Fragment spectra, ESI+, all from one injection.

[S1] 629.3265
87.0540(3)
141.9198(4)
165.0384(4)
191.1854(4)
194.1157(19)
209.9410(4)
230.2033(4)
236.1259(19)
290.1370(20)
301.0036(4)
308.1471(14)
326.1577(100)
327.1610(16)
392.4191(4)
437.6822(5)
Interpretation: C28H50N2NaO12+; most likely C14H25NO6 as [2M+Na]+. No structure assigned. Another ion of the same compound would help confirm this. (p = 0.92). Eluted at 1.7 min.
Peak formulas, by exact mass: 326.1577: C14H25NNaO6+; 308.1471: C14H23NNaO5+; 290.1370: C14H21NNaO4+; 236.1259: C11H19NNaO3+; 194.1157: C9H17NNaO2+

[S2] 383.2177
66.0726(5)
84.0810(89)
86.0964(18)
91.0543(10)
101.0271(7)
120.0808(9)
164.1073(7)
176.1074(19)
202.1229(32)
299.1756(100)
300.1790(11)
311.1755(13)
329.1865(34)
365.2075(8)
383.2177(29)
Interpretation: Formula C19H30N2O6 ([M+H]+), rings plus double bonds: 6. No structure assigned. Eluted at 1.8 min.
Peak formulas, by exact mass: 383.2177: C19H31N2O6+ precursor; 365.2075: C19H29N2O5+ (H2O lost); 329.1865: C19H25N2O3+ (3 H2O lost); 311.1755: C19H23N2O2+ (H8O4 lost); 299.1756: C18H23N2O2+ (CH8O4 lost); 202.1229: C13H16NO+ (C6H15NO5 lost); 176.1074: C11H14NO+; 164.1073: C10H14NO+; 120.0808: C8H10N+; 91.0543: C7H7+; 86.0964: C5H12N+; 84.0810: C5H10N+

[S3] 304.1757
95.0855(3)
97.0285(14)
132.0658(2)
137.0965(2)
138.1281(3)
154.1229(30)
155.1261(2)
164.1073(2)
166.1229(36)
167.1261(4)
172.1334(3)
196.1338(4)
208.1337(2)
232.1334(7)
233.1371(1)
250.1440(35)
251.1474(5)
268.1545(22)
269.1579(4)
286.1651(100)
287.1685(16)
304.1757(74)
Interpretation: C14H26NO6+; most likely C14H25NO6 as [M+H]+. No structure assigned. (p = 1.00). Eluted at 1.8 min.
Peak formulas, by exact mass: 304.1757: C14H26NO6+ precursor; 286.1651: C14H24NO5+ (H2O lost); 268.1545: C14H22NO4+ (2 H2O lost); 250.1440: C14H20NO3+ (3 H2O lost); 232.1334: C14H18NO2+ (H8O4 lost); 196.1338: C11H18NO2+ (C3H8O4 lost); 166.1229: C10H16NO+ (C4H10O5 lost); 154.1229: C9H16NO+ (C5H10O5 lost); 97.0285: C5H5O2+
Possible structures for C14H25NO6 [M+H]+ (probability): O=C(O)CC1(CNCC2(O)OCC(O)C2O)CCCCC1 (in silico), p=0.14; CC(C)CC1CC(=O)N(CC2(O)OCC(O)C(O)C2O)C1, p=0.03; not listed, p=0.83

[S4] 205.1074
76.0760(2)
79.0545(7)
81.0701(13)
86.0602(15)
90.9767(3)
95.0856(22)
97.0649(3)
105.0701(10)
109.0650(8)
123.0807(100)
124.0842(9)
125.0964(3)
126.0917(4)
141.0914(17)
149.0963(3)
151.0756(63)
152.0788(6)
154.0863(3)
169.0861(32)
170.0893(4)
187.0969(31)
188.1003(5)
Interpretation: C9H17O5+; most likely C9H16O5 as [M+H]+. No structure assigned. (p = 0.96). Eluted at 1.8 min.
Peak formulas, by exact mass: 187.0969: C9H15O4+ (H2O lost); 169.0861: C9H13O3+ (2 H2O lost); 151.0756: C9H11O2+ (3 H2O lost); 141.0914: C8H13O2+ (CH2O2 + H2O lost); 123.0807: C8H11O+ (CH6O4 lost); 109.0650: C7H9O+ (C2H8O4 lost); 105.0701: C8H9+ (CH8O5 lost); 95.0856: C7H11+ (C2H6O5 lost); 81.0701: C6H9+ (C3H8O5 lost); 79.0545: C6H7+ (C3H10O5 lost)

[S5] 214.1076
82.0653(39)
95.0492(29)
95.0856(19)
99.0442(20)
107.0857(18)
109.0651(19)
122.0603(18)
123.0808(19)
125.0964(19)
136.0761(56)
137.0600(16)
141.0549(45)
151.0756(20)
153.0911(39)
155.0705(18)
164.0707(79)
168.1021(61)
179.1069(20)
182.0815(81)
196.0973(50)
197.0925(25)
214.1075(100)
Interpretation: Ion formula C10H16NO4+; adduct and structure open. (p = 1.00). Eluted at 1.9 min.
Peak formulas, by exact mass: 214.1075: C10H16NO4+ precursor; 196.0973: C10H14NO3+ (H2O lost); 182.0815: C9H12NO3+ (CH4O lost); 168.1021: C9H14NO2+ (CH2O2 lost); 164.0707: C9H10NO2+ (CH6O2 lost); 155.0705: C8H11O3+ (C2H5NO lost); 153.0911: C9H13O2+ (CH3NO2 lost); 151.0756: C9H11O2+ (CH5NO2 lost); 141.0549: C7H9O3+ (C3H7NO lost); 137.0600: C8H9O2+ (C2H7NO2 lost); 136.0761: C8H10NO+ (C2H6O3 lost); 125.0964: C8H13O+ (C2H3NO3 lost); 123.0808: C8H11O+ (C2H5NO3 lost); 122.0603: C7H8NO+ (C3H8O3 lost); 109.0651: C7H9O+ (C3H7NO3 lost); 107.0857: C8H11+ (C2H5NO4 lost); 99.0442: C5H7O2+ (C5H9NO2 lost); 95.0856: C7H11+ (C3H5NO4 lost); 95.0492: C6H7O+ (C4H9NO3 lost); 82.0653: C5H8N+ (C5H8O4 lost)

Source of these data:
Organism: Homo sapiens
Instrument: Q Exactive
Study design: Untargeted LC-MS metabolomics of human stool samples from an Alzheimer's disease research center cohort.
Material: stool
Title: U19 Stanford ADRC Samples
Accession: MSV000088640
